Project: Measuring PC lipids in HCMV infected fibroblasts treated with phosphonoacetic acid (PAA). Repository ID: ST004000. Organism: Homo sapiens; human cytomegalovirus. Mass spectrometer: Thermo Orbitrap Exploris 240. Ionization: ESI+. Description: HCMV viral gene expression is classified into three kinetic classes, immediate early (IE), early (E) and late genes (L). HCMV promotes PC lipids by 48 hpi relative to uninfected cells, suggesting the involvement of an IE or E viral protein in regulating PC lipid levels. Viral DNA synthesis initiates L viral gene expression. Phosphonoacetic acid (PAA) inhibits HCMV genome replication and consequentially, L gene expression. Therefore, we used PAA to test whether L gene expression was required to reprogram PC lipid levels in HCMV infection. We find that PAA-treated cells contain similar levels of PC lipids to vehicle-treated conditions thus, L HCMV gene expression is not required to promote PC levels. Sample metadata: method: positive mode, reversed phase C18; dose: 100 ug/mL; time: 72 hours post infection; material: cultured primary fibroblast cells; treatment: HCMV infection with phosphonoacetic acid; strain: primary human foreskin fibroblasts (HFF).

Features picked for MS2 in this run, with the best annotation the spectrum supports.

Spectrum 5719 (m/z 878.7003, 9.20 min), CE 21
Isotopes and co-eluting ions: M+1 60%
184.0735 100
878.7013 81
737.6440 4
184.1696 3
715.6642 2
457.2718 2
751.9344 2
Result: ether phosphatidylcholine; PC O-44:5; C52H96NO7P; [M+H]+.
Peaks: m/z 184.0735 C5H15NO4P+ | m/z 737.6440 C49H85O4+ | m/z 878.7013 C52H97NO7P+ precursor

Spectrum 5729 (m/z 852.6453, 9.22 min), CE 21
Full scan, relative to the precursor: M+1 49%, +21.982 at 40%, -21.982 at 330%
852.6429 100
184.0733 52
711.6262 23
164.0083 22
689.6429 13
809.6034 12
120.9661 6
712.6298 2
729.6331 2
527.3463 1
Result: The ion is C47H92NNaO8P+. Estimated probability 0.90.
Peaks: m/z 164.0083 C2H8NNaO4P+ | m/z 711.6262 C45H84NaO4+ | m/z 809.6034 C45H87NaO8P+ | m/z 852.6429 C47H92NNaO8P+ precursor

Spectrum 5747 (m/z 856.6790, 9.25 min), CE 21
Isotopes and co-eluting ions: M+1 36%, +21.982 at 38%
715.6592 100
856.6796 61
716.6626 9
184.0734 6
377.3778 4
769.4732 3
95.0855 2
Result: The ion is C49H95NO8P+. Class: Glycerophospholipids. Estimated probability 1.00.
Peaks: m/z 184.0734 C5H15NO4P+ | m/z 715.6592 C47H87O4+ | m/z 856.6796 C49H95NO8P+ precursor

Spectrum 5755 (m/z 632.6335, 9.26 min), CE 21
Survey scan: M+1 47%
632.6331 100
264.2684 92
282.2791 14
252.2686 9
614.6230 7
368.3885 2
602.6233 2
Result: The ion is C42H82NO2+. Class: Sphingolipids. Estimated probability 1.00.
Peaks: m/z 252.2686 C17H34N+ | m/z 264.2684 C18H34N+ | m/z 282.2791 C18H36NO+ | m/z 614.6230 C42H80NO+ | m/z 632.6331 C42H82NO2+ precursor

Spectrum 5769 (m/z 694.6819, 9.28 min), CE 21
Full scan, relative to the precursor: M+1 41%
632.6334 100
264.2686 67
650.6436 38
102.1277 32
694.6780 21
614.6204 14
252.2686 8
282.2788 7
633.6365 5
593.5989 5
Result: Ion C43H88N3O3+; neutral C43H87N3O3, RDBE 2; structure open.
Peaks: m/z 102.1277 C6H16N+ | m/z 252.2686 C17H34N+ | m/z 264.2686 C18H34N+ | m/z 282.2788 C18H36NO+ | m/z 593.5989 C38H77N2O2+ | m/z 614.6204 C37H80N3O3+ | m/z 632.6334 C42H82NO2+ | m/z 650.6436 C42H84NO3+ | m/z 694.6780 C43H88N3O3+ precursor

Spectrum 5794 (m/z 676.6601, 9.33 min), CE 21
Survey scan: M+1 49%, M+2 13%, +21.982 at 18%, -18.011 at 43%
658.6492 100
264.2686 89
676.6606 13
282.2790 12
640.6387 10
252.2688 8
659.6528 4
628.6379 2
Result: Head-group and chain ions give ceramide: Cer 18:1;O2/26:1, C44H85NO3, [M+H]+.
Peaks: m/z 252.2688 C17H34N+ | m/z 264.2686 C18H34N+ | m/z 282.2790 C18H36NO+ | m/z 640.6387 C44H82NO+ | m/z 658.6492 C44H84NO2+ | m/z 676.6606 C44H86NO3+ precursor

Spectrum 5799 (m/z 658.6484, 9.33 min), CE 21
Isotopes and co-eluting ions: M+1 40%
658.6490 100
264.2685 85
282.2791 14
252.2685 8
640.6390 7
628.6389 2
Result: The ion is C44H84NO2+. Estimated probability 1.00.
Peaks: m/z 252.2685 C17H34N+ | m/z 264.2685 C18H34N+ | m/z 282.2791 C18H36NO+ | m/z 640.6390 C44H82NO+ | m/z 658.6490 C44H84NO2+ precursor

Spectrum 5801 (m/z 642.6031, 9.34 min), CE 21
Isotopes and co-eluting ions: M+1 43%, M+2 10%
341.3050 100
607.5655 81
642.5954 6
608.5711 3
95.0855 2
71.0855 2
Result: diacylglycerol; DG 18:0_18:0; C39H76O5; [M+NH4]+.
Peaks: m/z 341.3050 C21H41O3+ | m/z 607.5655 C39H75O4+ | m/z 642.5954 C39H80NO5+ precursor
